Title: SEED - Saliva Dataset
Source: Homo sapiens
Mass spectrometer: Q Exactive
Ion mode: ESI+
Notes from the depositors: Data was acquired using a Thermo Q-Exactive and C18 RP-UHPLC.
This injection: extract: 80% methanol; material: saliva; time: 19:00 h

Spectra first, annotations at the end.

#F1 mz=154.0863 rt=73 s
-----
70.0654 [43] C4H8N+
84.0445 [233] C4H6NO+
108.0807 [118] C7H10N+
111.0440 [62] C6H7O2+
113.9636 [53]
123.0916 [44]
126.0913 [999] C7H12NO+
127.0948 [41]
135.0916 [97]
154.0862 [430] C8H12NO2+ (precursor)
-----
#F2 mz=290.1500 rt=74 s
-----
135.0917 [92] C8H11N2+
139.0392 [71] C7H7O3+
139.1232 [72] C8H15N2+
204.1148 [53]
230.1287 [949] C13H16N3O+
254.1282 [611] C15H16N3O+
259.1142 [366]
272.1396 [478] C15H18N3O2+
290.1499 [999] C15H20N3O3+ (precursor)
-----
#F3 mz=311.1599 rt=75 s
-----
54.0049 [41]
70.0654 [125] C4H8N+
88.0752 [60] C4H10NO+
98.0601 [80] C5H8NO+
159.0919 [319] C10H11N2+
189.1035 [67]
203.1181 [128] C12H15N2O+
208.0977 [65] C11H14NO3+
219.1130 [96] C12H15N2O2+
225.2297 [52]
231.1121 [71] C13H15N2O2+
249.1234 [898] C13H17N2O3+
267.1339 [226] C13H19N2O4+
293.1490 [354] C15H21N2O4+
311.1603 [999] C15H23N2O5+ (precursor)
-----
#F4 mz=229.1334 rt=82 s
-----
93.0702 [59] C7H9+
109.0761 [521] C6H9N2+
110.0601 [72] C6H8NO+
121.0648 [999] C8H9O+
229.1342 [333] C14H17N2O+ (precursor)
-----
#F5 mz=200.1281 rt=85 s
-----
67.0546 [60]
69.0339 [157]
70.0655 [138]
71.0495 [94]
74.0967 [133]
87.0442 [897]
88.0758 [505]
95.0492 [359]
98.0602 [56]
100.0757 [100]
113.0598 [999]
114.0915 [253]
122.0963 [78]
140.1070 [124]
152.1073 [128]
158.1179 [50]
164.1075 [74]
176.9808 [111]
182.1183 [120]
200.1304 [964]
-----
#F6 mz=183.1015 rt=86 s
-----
71.0496 [130] C4H7O+
93.0699 [44] C7H9+
95.0856 [119] C7H11+
97.0651 [48] C6H9O+
99.0441 [999] C5H7O2+
102.9483 [52]
109.0651 [111] C7H9O+
113.9638 [42]
119.0859 [97] C9H11+
122.0964 [48]
123.0437 [45] C7H7O2+
123.0805 [247] C8H11O+
125.0232 [216] C6H5O3+
125.0601 [84] C7H9O2+
127.0755 [196] C7H11O2+
133.0284 [43]
137.0601 [132] C8H9O2+
137.0965 [157] C9H13O+
138.0915 [144]
139.0396 [114] C7H7O3+
141.0912 [86] C8H13O2+
155.1066 [166] C9H15O2+
155.9746 [49]
165.0549 [265]
165.0908 [216] C10H13O2+
165.1021 [44]
166.0868 [108]
183.1008 [416] C10H15O3+ (precursor)
-----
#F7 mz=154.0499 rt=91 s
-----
72.9374 [109]
107.0491 [49]
112.0394 [326] C5H6NO2+
113.9638 [234]
131.9744 [110]
135.0911 [41]
140.0343 [999] C6H6NO3+
154.0497 [128] C7H8NO3+ (precursor)
-----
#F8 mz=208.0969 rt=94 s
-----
91.0545 [82] C7H7+
119.0494 [127] C8H7O+
121.0648 [143] C8H9O+
122.0963 [43]
136.0757 [999] C8H10NO+
149.0597 [79] C9H9O2+
184.9693 [48]
208.0961 [70] C11H14NO3+ (precursor)
-----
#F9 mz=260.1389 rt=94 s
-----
72.9470 [42]
79.9961 [44]
121.0651 [41] C8H9O+
136.0761 [53] C8H10NO+
139.1228 [63] C8H15N2+
204.2497 [48]
227.1050 [58]
230.1286 [323] C13H16N3O+
242.1291 [999] C14H16N3O+
243.1320 [70]
260.1397 [521] C14H18N3O2+ (precursor)
-----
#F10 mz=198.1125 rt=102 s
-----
54.9690 [63]
59.0261 [67]
70.0654 [403] C4H8N+
72.0811 [362] C4H10N+
74.0967 [553] C4H12N+
77.9184 [64]
84.9597 [142]
88.0760 [95] C4H10NO+
93.0694 [77] C7H9+
98.0601 [166] C5H8NO+
100.0755 [172] C5H10NO+
101.0601 [84] C5H9O2+
105.0701 [126] C8H9+
110.0600 [105] C6H8NO+
111.0442 [79] C6H7O2+
123.0919 [152]
124.0755 [100] C7H10NO+
127.0636 [96]
137.1076 [189]
138.0919 [101] C8H12NO+
139.0385 [111] C7H7O3+
151.0752 [82] C9H11O2+
152.0704 [93] C8H10NO2+
152.1069 [154] C9H14NO+
154.0856 [109] C8H12NO2+
168.1024 [142] C9H14NO2+
170.1175 [79] C9H16NO2+
174.9847 [556]
179.1183 [349]
180.0660 [128]
180.1018 [682] C10H14NO2+
181.0495 [145]
198.1126 [999] C10H16NO3+ (precursor)
-----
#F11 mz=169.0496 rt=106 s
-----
81.0335 [64] C5H5O+
98.0600 [42]
98.0713 [41]
109.0285 [314] C6H5O2+
109.0648 [44]
110.0599 [55]
111.0443 [48] C6H7O2+
123.0804 [80]
126.0312 [212] C6H6O3+•
128.9510 [66]
141.0546 [999] C7H9O3+
142.0582 [42]
146.9615 [63]
152.0706 [77]
154.0262 [56]
169.0496 [608] C8H9O4+ (precursor)
-----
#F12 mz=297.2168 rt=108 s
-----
89.0597 [124]
103.0392 [126] C4H7O3+
124.0997 [130]
139.1230 [999] C8H15N2+
297.2171 [353] C16H29N2O3+ (precursor)
-----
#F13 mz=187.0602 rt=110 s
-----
56.9653 [75]
63.9929 [42]
83.0858 [100]
88.0218 [610]
88.0758 [221]
99.0442 [55] C5H7O2+
101.0599 [65] C5H9O2+
109.0287 [86] C6H5O2+
127.0387 [474] C6H7O3+
131.0856 [88]
141.0547 [249] C7H9O3+
155.0340 [999] C7H7O4+
159.0804 [63]
169.0646 [58]
176.9385 [78]
-----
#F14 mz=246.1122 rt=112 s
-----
85.0286 [161] C4H5O2+
121.0648 [999] C8H9O+
126.0551 [407] C6H8NO2+
175.0867 [45]
246.1109 [301] C14H16NO3+ (precursor)
-----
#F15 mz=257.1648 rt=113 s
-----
121.0648 [999] C8H9O+
137.1073 [304] C8H13N2+
140.0684 [85]
140.1434 [98]
257.1641 [138] C16H21N2O+ (precursor)
-----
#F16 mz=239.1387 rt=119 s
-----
65.9517 [13]
84.9597 [25]
89.0599 [24]
98.0602 [27] C5H8NO+
100.0749 [13] C5H10NO+
110.0602 [26] C6H8NO+
112.0758 [13] C6H10NO+
121.0649 [15] C8H9O+
123.0453 [16]
124.0757 [17] C7H10NO+
130.9821 [15]
136.0755 [19] C8H10NO+
137.1076 [15] C8H13N2+
150.1154 [21]
150.1271 [15] C10H16N+
152.1073 [16] C9H14NO+
163.1232 [19] C10H15N2+
166.1102 [155] C9H14N2O+•
175.1227 [20] C11H15N2+
177.1018 [22] C10H13N2O+
179.1177 [246] C10H15N2O+
191.1195 [17]
193.1343 [101] C11H17N2O+
203.1185 [56] C12H15N2O+
221.1286 [190] C12H17N2O2+
239.1393 [999] C12H19N2O3+ (precursor)
-----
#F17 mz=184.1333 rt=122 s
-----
56.9652 [34]
70.0655 [141] C4H8N+
74.9058 [30]
76.0396 [33] C2H6NO2+
84.9599 [68]
86.0969 [43] C5H12N+
88.0757 [56] C4H10NO+
97.0649 [74] C6H9O+
116.9662 [43]
125.0238 [48]
138.0916 [179] C8H12NO+
140.0707 [56] C7H10NO2+
148.1122 [59] C10H14N+
165.1027 [213]
166.0866 [130]
166.1228 [577] C10H16NO+
184.1329 [999] C10H18NO2+ (precursor)
-----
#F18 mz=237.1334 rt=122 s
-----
70.0655 [45]
87.0442 [999] C4H7O2+
207.0660 [41]
-----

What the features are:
F1 (154.0863): Composition C8H12NO2+; not identified further.
F2 (290.1500): C15H20N3O3+; most likely C15H19N3O3 as [M+H]+. No structure assigned.
Structure candidates for C15H19N3O3 [M+H]+, most likely first: 14% 2-[3-acetamido-N-(2-cyanoethyl)anilino]ethyl acetate, CC(=O)Nc1cccc(N(CCC#N)CCOC(C)=O)c1 | 86% none of these
F3 (311.1599): C15H23N2O5+; most likely C15H22N2O5 as [M+H]+. No structure assigned.
Structure candidates for C15H22N2O5 [M+H]+, most likely first: 17% CN(C)c1ccc(C=NC2C(O)OC(CO)C(O)C2O)cc1 | 83% none of these
F4 (229.1334): C14H17N2O+; most likely C14H16N2O as [M+H]+. No structure assigned.
Structure candidates for C14H16N2O [M+H]+, most likely first: 25% 4-[2-(pyridin-2-ylmethylamino)ethyl]phenol, Oc1ccc(CCNCc2ccccn2)cc1 | 75% none of these
F5 (200.1281): Not annotated.
F6 (183.1015): C10H15O3+; most likely C10H14O3 as [M+H]+. No structure assigned.
F7 (154.0499): C7H8NO3+; most likely C7H7NO3 as [M+H]+. No structure assigned. Class: Pyridines and derivatives.
Structure candidates for C7H7NO3 [M+H]+, most likely first: 9% methyl 3-hydroxypyridine-2-carboxylate, COC(=O)c1ncccc1O | 6% methyl 5-hydroxypyridine-2-carboxylate, COC(=O)c1ccc(O)cn1 | 3% methyl 4-methylidene-5-oxo-1H-pyrrole-2-carboxylate, C=C1C=C(C(=O)OC)NC1=O | 82% none of these
F8 (208.0969): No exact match. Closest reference: 3-Hydroxyphenylalanine, NC(Cc1cccc(O)c1)C(=O)O ([M+H]+ 182.0812), shifted by +26.0157 (+C2H2). So [M+H]+ of C11H13NO3. Most simply C2H2 more (two carbons and a double bond), position undetermined. The link is tentative.
F9 (260.1389): C14H18N3O2+; most likely C14H17N3O2 as [M+H]+. No structure assigned.
F10 (198.1125): Composition C10H16NO3+; not identified further.
Structure candidates for C10H15NO3 [M+H]+, most likely first: 10% Desglymidodrine, COc1ccc(OC)c(C(O)CN)c1 | 90% none of these
F11 (169.0496): C8H9O4+; most likely C8H8O4 as [M+H]+. No structure assigned.
Structure candidates for C8H8O4 [M+H]+, most likely first: 30% 2,6-Dimethoxyquinone, COC1=CC(=O)C=C(OC)C1=O | 17% 2,5-Dimethoxy-1,4-benzoquinone, COC1=CC(=O)C(OC)=CC1=O | 9% 4,5-dimethoxycyclohexa-3,5-diene-1,2-dione, COC1=CC(=O)C(=O)C=C1OC | 5% 3,5-dimethoxycyclohexa-3,5-diene-1,2-dione, COC1=CC(=O)C(=O)C(OC)=C1 | 39% none of these
F12 (297.2168): Formula C16H28N2O3 ([M+H]+), rings plus double bonds: 4. No structure assigned.
F13 (187.0602): C8H11O5+; most likely C8H10O5 as [M+H]+. No structure assigned.
Structure candidates for C8H10O5 [M+H]+, most likely first: 7% dimethyl (2Z,4E)-2-hydroxyhexa-2,4-dienedioate, COC(=O)C=CC=C(O)C(=O)OC | 3% 4R-Talactone B, COC(=O)CC1=C(O)C(=O)OC1C | 90% none of these
F14 (246.1122): Composition C14H16NO3+; not identified further.
F15 (257.1648): Composition C16H21N2O+; not identified further.
F16 (239.1387): Composition C12H19N2O3+; not identified further.
F17 (184.1333): Composition C10H18NO2+; not identified further.
F18 (237.1334): C10H21O6+; most likely C10H20O6 as [M+H]+. No structure assigned.
Structure candidates for C10H20O6 [M+H]+, most likely first: 23% 2-[2-[2-(2-hydroxyethoxy)ethoxy]ethoxy]ethyl acetate, CC(=O)OCCOCCOCCOCCO (in silico) | 77% none of these
